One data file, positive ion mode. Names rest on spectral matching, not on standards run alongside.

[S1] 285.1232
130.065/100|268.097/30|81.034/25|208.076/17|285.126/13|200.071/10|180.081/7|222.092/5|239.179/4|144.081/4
C16H16N2O3, [M+H]+: O=C(O)C(Cc1c[nH]c2ccccc12)NCc1ccco1 or an isomer (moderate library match). Elutes at 2.7 min.
Annotated peaks: 285.126: precursor; 268.097: C16H14NO3+ loss of NH3; 222.092: C15H12NO+ loss of CH5NO2; 208.076: C14H10NO+ loss of C2H7NO2; 200.071: C12H10NO2+ loss of C4H7NO; 180.081: C13H10N+ loss of C3H7NO3; 144.081: C10H10N+ loss of C6H7NO3; 130.065: C9H8N+ loss of C7H9NO3; 81.034: C5H5O+

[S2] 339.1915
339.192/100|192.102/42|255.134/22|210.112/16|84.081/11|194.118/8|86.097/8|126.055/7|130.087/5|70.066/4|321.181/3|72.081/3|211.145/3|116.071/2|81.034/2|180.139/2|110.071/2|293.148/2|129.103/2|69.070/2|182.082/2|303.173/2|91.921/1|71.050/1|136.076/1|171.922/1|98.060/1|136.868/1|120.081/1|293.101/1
Tentative composition C17H27N2O5+. Estimated probability 0.51. Elutes at 2.4 min.
Annotated peaks: 339.192: precursor; 321.181: C17H25N2O4+ loss of H2O; 255.134: C12H19N2O4+ loss of C5H8O; 211.145: C11H19N2O2+ loss of C6H8O3; 210.112: C11H16NO3+ loss of C6H11NO2; 194.118: C11H16NO2+ loss of C6H11NO3; 192.102: C11H14NO2+ loss of C6H13NO3; 180.139: C11H18NO+ loss of C6H9NO4; 130.087: C6H12NO2+; 129.103: C6H13N2O+; 126.055: C6H8NO2+; 116.071: C5H10NO2+; 86.097: C5H12N+; 84.081: C5H10N+; 81.034: C5H5O+; 72.081: C4H10N+; 70.066: C4H8N+; 69.070: C5H9+

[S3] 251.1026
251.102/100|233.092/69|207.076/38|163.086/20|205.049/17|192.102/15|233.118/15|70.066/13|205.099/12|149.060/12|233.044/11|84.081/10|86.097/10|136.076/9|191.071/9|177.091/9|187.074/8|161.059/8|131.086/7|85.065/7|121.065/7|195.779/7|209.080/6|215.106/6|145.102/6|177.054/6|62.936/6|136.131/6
Ion formula C12H15N2O4+; adduct and structure open. Estimated probability 0.98. Elutes at 2.4 min.
Annotated peaks: 251.102: precursor; 233.092: C12H13N2O3+ loss of H2O; 207.076: C10H11N2O3+ loss of C2H4O; 205.049: C11H9O4+ loss of CH6N2; 192.102: C11H14NO2+ loss of CHNO2; 191.071: C11H11O3+ loss of CH4N2O; 177.091: C11H13O2+ loss of CH2N2O2; 177.054: C10H9O3+ loss of C2H6N2O; 163.086: C9H11N2O+ loss of C3H4O3; 161.059: C10H9O2+ loss of C2H6N2O2; 149.060: C9H9O2+ loss of C3H6N2O2; 145.102: C11H13+ loss of CH2N2O4; 136.076: C8H10NO+ loss of C4H5NO3; 131.086: C10H11+ loss of C2H4N2O4; 121.065: C8H9O+ loss of C4H6N2O3; 85.065: C5H9O+ loss of C7H6N2O3; 84.081: C5H10N+ loss of C7H5NO4; 70.066: C4H8N+ loss of C8H7NO4

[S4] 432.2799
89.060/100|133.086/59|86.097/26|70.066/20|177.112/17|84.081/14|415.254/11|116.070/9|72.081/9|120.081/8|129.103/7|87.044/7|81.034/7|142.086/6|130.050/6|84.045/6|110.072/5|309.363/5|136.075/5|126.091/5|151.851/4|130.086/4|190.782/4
Ion formula C18H42NO10+; adduct and structure open. Likely class: Organooxygen compounds. Estimated probability 1.00. Elutes at 2.5 min.
Annotated peaks: 415.254: C18H39O10+ loss of NH3; 177.112: C8H17O4+; 133.086: C6H13O3+; 89.060: C4H9O2+; 87.044: C4H7O2+; 81.034: C5H5O+

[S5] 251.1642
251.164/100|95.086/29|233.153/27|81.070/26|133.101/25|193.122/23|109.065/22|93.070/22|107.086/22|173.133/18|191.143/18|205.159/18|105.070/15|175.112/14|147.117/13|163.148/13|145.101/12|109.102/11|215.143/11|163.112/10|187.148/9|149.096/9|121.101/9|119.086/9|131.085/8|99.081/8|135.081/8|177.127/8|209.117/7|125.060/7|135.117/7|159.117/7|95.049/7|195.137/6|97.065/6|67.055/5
Ion formula C15H23O3+; adduct and structure open. Estimated probability 1.00. Elutes at 2.6 min.
Annotated peaks: 251.164: precursor; 233.153: C15H21O2+ loss of H2O; 215.143: C15H19O+ loss of 2 H2O; 209.117: C12H17O3+ loss of C3H6; 205.159: C14H21O+ loss of CH2O2; 193.122: C12H17O2+ loss of C3H6O; 191.143: C13H19O+ loss of C2H4O2; 187.148: C14H19+ loss of CH2O2 + H2O; 177.127: C12H17O+ loss of C3H6O2; 175.112: C12H15O+ loss of C3H8O2; 173.133: C13H17+ loss of C2H6O3; 163.148: C12H19+ loss of C3H4O3; 163.112: C11H15O+ loss of C4H8O2; 159.117: C12H15+ loss of C3H8O3; 149.096: C10H13O+ loss of C5H10O2; 147.117: C11H15+ loss of C4H8O3; 145.101: C11H13+ loss of C4H10O3; 135.117: C10H15+ loss of C5H8O3; 135.081: C9H11O+ loss of C6H12O2; 133.101: C10H13+ loss of C5H10O3; 131.085: C10H11+ loss of C5H12O3; 125.060: C7H9O2+ loss of C8H14O; 121.101: C9H13+ loss of C6H10O3; 119.086: C9H11+ loss of C6H12O3; 109.102: C8H13+ loss of C7H10O3; 109.065: C7H9O+ loss of C8H14O2; 107.086: C8H11+ loss of C7H12O3; 105.070: C8H9+ loss of C7H14O3; 99.081: C6H11O+ loss of C9H12O2; 97.065: C6H9O+ loss of C9H14O2; 95.086: C7H11+ loss of C8H12O3; 95.049: C6H7O+ loss of C9H16O2; 93.070: C7H9+ loss of C8H14O3; 81.070: C6H9+ loss of C9H14O3; 67.055: C5H7+ loss of C10H16O3

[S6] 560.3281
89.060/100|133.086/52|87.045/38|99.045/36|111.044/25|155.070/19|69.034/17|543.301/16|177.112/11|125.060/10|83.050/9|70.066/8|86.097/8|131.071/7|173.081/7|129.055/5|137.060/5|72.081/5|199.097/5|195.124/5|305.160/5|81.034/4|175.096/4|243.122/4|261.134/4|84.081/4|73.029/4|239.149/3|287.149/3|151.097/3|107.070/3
Likely formula C24H46O13 ([M+NH4]+, ion C24H50NO13+). Estimated probability 0.98. Elutes at 2.6 min.
Annotated peaks: 543.301: C24H47O13+ loss of NH3; 305.160: C14H25O7+; 199.097: C10H15O4+; 195.124: C8H19O5+; 177.112: C8H17O4+; 175.096: C8H15O4+; 173.081: C8H13O4+; 155.070: C8H11O3+; 137.060: C8H9O2+; 133.086: C6H13O3+; 131.071: C6H11O3+; 129.055: C6H9O3+; 125.060: C7H9O2+; 111.044: C6H7O2+; 99.045: C5H7O2+; 89.060: C4H9O2+; 87.045: C4H7O2+; 83.050: C5H7O+; 81.034: C5H5O+; 69.034: C4H5O+

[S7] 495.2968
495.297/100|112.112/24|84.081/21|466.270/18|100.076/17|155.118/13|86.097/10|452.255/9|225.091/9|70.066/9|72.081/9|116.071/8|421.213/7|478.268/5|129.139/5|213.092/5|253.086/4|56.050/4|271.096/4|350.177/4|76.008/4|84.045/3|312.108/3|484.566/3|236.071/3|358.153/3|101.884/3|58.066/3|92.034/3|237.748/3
Likely formula C28H38N4O4 ([M+H]+, ion C28H39N4O4+). Likely class: Macrolactams. Estimated probability 0.92. Elutes at 2.4 min.
Candidates for C28H38N4O4 [M+H]+, with the chance of each: 0.17 O=C1CC2NCCCNCCCCN(CCCN1)C(=O)CCc1ccc(O)c(c1)Oc1ccc2cc1 (in silico); 0.03 O=C1CC2NCCCNCCCCN(CCCN1)C(=O)C(Cc1ccc(O)cc1)c1cc2ccc1O (in silico); 0.80 not listed
Annotated peaks: 495.297: precursor; 466.270: C27H36N3O4+ loss of CH3N; 452.255: C26H34N3O4+ loss of C2H5N; 421.213: C25H29N2O4+ loss of C3H10N2; 350.177: C25H22N2+•; 271.096: C16H15O4+; 253.086: C16H13O3+; 236.071: C15H10NO2+; 225.091: C15H13O2+; 213.092: C14H13O2+; 155.118: C8H15N2O+; 129.139: C7H17N2+; 116.071: C5H10NO2+; 112.112: C7H14N+; 100.076: C5H10NO+; 92.034: C2H6NO3+; 86.097: C5H12N+; 84.081: C5H10N+; 84.045: C4H6NO+; 72.081: C4H10N+; 70.066: C4H8N+; 58.066: C3H8N+; 56.050: C3H6N+

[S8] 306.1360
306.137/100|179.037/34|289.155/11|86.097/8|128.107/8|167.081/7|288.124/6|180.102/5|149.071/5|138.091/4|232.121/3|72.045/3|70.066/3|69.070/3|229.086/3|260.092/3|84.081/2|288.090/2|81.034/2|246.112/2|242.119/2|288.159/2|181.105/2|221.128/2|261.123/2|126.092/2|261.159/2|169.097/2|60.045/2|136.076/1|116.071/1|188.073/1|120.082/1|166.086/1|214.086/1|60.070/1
Likely formula C16H20ClN3O ([M+H]+, ion C16H21ClN3O+). Likely class: Quinolines and derivatives. Estimated probability 0.96. Elutes at 2.7 min.
Candidates for C16H20ClN3O [M+H]+, with the chance of each: 0.24 CC(=O)NCCCC(C)Nc1ccnc2cc(Cl)ccc12; 0.03 CC(=O)NCCCCCNc1ccnc2cc(Cl)ccc12 (in silico); 0.73 not listed
Annotated peaks: 306.137: precursor; 179.037: C9H8ClN2+ loss of C7H13NO; 149.071: C8H9N2O+ loss of C8H12ClN; 138.091: C8H12NO+ loss of C8H9ClN2; 128.107: C7H14NO+ loss of C9H7ClN2; 126.092: C7H12NO+ loss of C9H9ClN2; 86.097: C5H12N+; 84.081: C5H10N+; 81.034: C5H5O+; 72.045: C3H6NO+; 70.066: C4H8N+; 69.070: C5H9+; 60.045: C2H6NO+

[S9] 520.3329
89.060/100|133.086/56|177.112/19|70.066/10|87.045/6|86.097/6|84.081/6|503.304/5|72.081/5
Ion formula C22H50NO12+; adduct and structure open. Likely class: Organooxygen compounds. Estimated probability 0.98. Elutes at 2.7 min.
Annotated peaks: 177.112: C8H17O4+; 133.086: C6H13O3+; 89.060: C4H9O2+; 87.045: C4H7O2+

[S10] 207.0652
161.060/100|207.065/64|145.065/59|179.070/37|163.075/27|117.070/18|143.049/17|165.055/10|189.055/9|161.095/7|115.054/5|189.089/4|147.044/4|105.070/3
Ion formula C11H11O4+; adduct and structure open. Estimated probability 0.98. Elutes at 2.6 min.
Annotated peaks: 207.065: precursor; 189.055: C11H9O3+ loss of H2O; 179.070: C10H11O3+ loss of CO; 165.055: C9H9O3+ loss of C2H2O; 163.075: C10H11O2+ loss of CO2; 161.060: C10H9O2+ loss of CH2O2; 145.065: C10H9O+ loss of CH2O3; 143.049: C10H7O+ loss of CH2O2 + H2O; 117.070: C9H9+ loss of C2H2O4; 115.054: C9H7+ loss of C2H4O4

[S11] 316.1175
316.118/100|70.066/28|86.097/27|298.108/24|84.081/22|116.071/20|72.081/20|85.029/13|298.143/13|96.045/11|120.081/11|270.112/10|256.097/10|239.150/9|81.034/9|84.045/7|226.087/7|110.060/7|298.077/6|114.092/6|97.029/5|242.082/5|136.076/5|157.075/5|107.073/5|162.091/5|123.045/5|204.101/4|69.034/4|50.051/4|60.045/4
Tentative composition C17H18NO5+. Estimated probability 0.80. Elutes at 2.4 min.
Annotated peaks: 316.118: precursor; 298.108: C17H16NO4+ loss of H2O; 270.112: C16H16NO3+ loss of CH2O2; 256.097: C15H14NO3+ loss of C2H4O2; 242.082: C14H12NO3+ loss of C3H6O2; 226.087: C14H12NO2+ loss of C3H6O3; 204.101: C12H14NO2+ loss of C5H4O3; 162.091: C10H12NO+ loss of C7H6O4; 136.076: C8H10NO+ loss of C9H8O4; 123.045: C7H7O2+ loss of C10H11NO3; 120.081: C8H10N+ loss of C9H8O5; 116.071: C5H10NO2+; 114.092: C6H12NO+; 110.060: C6H8NO+; 107.073: C7H9N+•; 97.029: C5H5O2+; 96.045: C5H6NO+; 86.097: C5H12N+; 85.029: C4H5O2+; 84.081: C5H10N+; 84.045: C4H6NO+; 81.034: C5H5O+; 72.081: C4H10N+; 70.066: C4H8N+; 69.034: C4H5O+; 60.045: C2H6NO+

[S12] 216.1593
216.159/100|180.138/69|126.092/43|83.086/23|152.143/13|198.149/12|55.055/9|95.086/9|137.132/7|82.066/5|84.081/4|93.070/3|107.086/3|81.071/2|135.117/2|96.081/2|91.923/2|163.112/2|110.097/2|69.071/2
Ion formula C11H22NO3+; adduct and structure open. Estimated probability 1.00. Elutes at 2.5 min.
Annotated peaks: 216.159: precursor; 198.149: C11H20NO2+ loss of H2O; 180.138: C11H18NO+ loss of 2 H2O; 152.143: C10H18N+ loss of CH2O2 + H2O; 137.132: C10H17+ loss of CH5NO3; 126.092: C7H12NO+ loss of C4H10O2; 95.086: C7H11+ loss of C4H11NO3; 93.070: C7H9+ loss of C4H13NO3; 84.081: C5H10N+ loss of C6H12O3; 83.086: C6H11+ loss of C5H11NO3; 82.066: C5H8N+ loss of C6H14O3; 55.055: C4H7+ loss of C7H15NO3

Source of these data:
Sample origin: Homo sapiens
Mass spectrometer: Q Exactive
Study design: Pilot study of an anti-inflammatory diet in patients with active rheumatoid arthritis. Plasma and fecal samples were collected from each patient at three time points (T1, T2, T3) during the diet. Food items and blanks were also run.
Sample: method: C18 reverse phase, ESI positive, Q Exactive; time: visit T1; clinical group: rheumatoid arthritis; material: feces; extract: methanol-water (1:1); treatment: anti-inflammatory diet
Study: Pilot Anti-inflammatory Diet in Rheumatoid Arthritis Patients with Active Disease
